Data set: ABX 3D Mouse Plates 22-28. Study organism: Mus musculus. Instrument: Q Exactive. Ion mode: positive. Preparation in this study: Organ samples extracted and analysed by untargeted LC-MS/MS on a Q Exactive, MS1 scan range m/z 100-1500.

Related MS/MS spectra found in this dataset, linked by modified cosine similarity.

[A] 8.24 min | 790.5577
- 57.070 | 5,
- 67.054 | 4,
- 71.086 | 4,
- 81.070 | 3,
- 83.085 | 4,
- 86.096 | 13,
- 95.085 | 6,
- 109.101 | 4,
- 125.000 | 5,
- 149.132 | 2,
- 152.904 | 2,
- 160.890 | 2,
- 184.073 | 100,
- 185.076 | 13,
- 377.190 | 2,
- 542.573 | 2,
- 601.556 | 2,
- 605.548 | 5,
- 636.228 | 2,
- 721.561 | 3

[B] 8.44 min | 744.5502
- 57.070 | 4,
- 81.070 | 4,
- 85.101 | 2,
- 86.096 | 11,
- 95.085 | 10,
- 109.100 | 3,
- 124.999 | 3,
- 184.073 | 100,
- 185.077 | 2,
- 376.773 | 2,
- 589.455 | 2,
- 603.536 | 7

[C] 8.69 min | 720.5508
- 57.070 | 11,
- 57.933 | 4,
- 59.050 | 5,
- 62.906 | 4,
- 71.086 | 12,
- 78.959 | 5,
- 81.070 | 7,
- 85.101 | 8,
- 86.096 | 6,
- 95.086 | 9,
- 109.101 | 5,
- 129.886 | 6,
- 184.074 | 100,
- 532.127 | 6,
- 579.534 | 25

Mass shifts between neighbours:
A - B: 46.008 (+CH2O2)
B - C: 23.999 (+C2)

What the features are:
A: Likely formula C42H80NO10P ([M+H]+, ion C42H81NO10P+).
B: Assigned ions: 184.073 C5H15NO4P+, 86.096 C5H12N+. Ion formula C41H79NO8P+; adduct and structure open.
C: Level 4: C39H79NO8P+.
